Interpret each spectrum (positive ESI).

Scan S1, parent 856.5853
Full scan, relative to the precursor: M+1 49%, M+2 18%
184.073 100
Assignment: Ion C50H83NO8P+, likely [M+H]+ of C50H82NO8P; structure open. Estimated probability 0.99. Retention time: 543 s. CE 30.

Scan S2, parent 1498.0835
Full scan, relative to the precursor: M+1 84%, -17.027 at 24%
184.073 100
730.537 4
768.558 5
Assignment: Unassigned. Retention time: 546 s. CE 30.

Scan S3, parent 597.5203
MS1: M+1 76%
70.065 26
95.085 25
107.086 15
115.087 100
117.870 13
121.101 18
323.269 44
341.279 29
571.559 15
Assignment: Main product ions: 323.269 C19H35N2O2+, 115.087 C5H11N2O+. Ion formula probably C35H69N2O5+. Estimated probability 0.69. Retention time: 546 s. CE 30.

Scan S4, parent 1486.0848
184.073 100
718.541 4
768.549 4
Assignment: No annotation. Retention time: 549 s. CE 30.

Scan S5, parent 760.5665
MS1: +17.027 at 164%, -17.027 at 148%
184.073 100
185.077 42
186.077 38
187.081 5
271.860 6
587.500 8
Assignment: Unknown. Retention time: 553 s. CE 30.

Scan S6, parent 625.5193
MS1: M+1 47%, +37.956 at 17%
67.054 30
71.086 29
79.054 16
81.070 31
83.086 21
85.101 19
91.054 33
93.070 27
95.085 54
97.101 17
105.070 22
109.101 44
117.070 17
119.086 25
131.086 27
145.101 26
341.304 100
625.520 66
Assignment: Peaks explained: 341.304 C21H41O3+, 109.101 C8H13+, 95.085 C7H11+. Ion formula probably C41H69O4+. Estimated probability 0.75. Retention time: 555 s. CE 30.

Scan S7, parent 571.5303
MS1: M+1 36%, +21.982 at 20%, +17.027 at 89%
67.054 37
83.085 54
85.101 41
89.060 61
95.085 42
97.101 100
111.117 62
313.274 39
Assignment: Formula C35H70O5 ([M+H]+), rings plus double bonds: 1. No structure assigned. Retention time: 557 s. CE 30.

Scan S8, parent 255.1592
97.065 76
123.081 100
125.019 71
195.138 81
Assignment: Fragment formulas: 195.138 C12H19O2+, 123.081 C8H11O+, 97.065 C6H9O+. Ion formula C14H23O4+; adduct and structure open. Estimated probability 0.91. Retention time: 559 s. CE 30.

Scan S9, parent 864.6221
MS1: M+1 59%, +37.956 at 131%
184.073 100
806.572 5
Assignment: Unassigned. Retention time: 559 s. CE 30.

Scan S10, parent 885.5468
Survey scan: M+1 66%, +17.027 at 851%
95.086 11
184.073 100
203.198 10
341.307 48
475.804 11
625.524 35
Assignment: No confident match or formula. Retention time: 561 s. CE 30.

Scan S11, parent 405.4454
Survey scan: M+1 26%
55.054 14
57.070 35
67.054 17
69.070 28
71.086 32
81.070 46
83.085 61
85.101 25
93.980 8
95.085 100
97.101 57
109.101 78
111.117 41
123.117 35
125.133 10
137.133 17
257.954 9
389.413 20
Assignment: Fragment formulas: 109.101 C8H13+, 95.085 C7H11+. Ion formula probably C29H57+. Estimated probability 0.88. Retention time: 562 s. CE 30.

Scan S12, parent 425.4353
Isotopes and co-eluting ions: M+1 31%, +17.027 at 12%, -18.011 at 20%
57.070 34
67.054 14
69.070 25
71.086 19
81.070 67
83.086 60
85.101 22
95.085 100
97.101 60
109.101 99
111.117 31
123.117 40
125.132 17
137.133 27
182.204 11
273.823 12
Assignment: Peaks explained: 123.117 C9H15+, 109.101 C8H13+, 97.101 C7H13+, 95.085 C7H11+, 83.086 C6H11+, 81.070 C6H9+. Ion C28H57O2+, likely [M+H]+ of C28H56O2; structure open. Class: Fatty Acyls. Estimated probability 0.89. Retention time: 567 s. CE 30.
Structure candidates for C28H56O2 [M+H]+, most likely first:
- octacos-11-ene-1,28-diol, OCCCCCCCCCCC=CCCCCCCCCCCCCCCCCO 5%
- 16-hydroxy-26-methylheptacosan-2-one, CC(=O)CCCCCCCCCCCCCC(O)CCCCCCCCCC(C)C 4%
- octacos-10-ene-1,12-diol, CCCCCCCCCCCCCCCCC(O)C=CCCCCCCCCCO 4%
- 5-hydroxyoctacosan-9-one, CCCCCCCCCCCCCCCCCCCC(=O)CCCC(O)CCCC 3%
- other 84%

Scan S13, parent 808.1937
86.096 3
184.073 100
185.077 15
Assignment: No annotation. Retention time: 575 s. CE 30.

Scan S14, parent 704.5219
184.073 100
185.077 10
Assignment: [M+H]+ of PC 30:1, C38H74NO8P (rule-based lipid annotation). Only the total of carbons and double bonds is known. Retention time: 578 s. CE 30.

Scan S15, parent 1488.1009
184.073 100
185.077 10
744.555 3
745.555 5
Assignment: Ion formula probably C82H157N2O16P2+. Retention time: 580 s. CE 30.

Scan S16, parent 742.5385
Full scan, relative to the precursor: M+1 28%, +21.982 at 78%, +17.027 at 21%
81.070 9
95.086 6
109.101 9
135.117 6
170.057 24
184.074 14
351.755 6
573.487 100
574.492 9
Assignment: Peaks explained: 573.487 C37H65O4+, 184.074 C5H15NO4P+, 170.057 C4H13NO4P+. Ion C41H77NO8P+, likely [M+H]+ of C41H76NO8P; structure open. Class: Glycerophospholipids. Estimated probability 0.96. Retention time: 595 s. CE 30.

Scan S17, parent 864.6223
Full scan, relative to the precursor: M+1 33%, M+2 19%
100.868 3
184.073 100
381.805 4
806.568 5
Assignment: No annotation. Retention time: 596 s. CE 30.

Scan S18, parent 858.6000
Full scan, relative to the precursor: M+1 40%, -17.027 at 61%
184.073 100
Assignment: Ion C50H85NO8P+, likely [M+H]+ of C50H84NO8P; structure open. Class: Glycerophospholipids. Estimated probability 0.97. Retention time: 598 s. CE 30.

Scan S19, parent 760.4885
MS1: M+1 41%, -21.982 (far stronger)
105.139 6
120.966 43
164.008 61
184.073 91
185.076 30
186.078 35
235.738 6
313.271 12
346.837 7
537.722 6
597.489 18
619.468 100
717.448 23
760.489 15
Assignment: Ion formula C41H72NNaO8P+; adduct and structure open. Class: Glycerophospholipids. Estimated probability 0.99. Retention time: 603 s. CE 30.

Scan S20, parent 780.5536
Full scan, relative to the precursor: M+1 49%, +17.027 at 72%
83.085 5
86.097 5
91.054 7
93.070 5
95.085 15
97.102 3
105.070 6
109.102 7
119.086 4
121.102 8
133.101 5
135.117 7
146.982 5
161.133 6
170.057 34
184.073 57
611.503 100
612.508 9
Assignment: Assigned ions: 611.503 C40H67O4+, 184.073 C5H15NO4P+, 170.057 C4H13NO4P+, 135.117 C10H15+, 121.102 C9H13+, 95.085 C7H11+. Lipid PC 36:5 (C44H78NO8P, [M+H]+); chains and positions are not fixed. Estimated probability 0.92. Retention time: 605 s. CE 30.

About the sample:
Organism: Caenorhabditis elegans
Mass spectrometer: Thermo Orbitrap ID-X Tribrid
Time: day 1 adult
Medium: NGM plates with OP50, 51 mM NaCl
Method: positive mode lipidomics, C18
Material: whole worms (day 1 adults)
Genotype: wild type
Sample: sample source: C.Elegans tissue
Title: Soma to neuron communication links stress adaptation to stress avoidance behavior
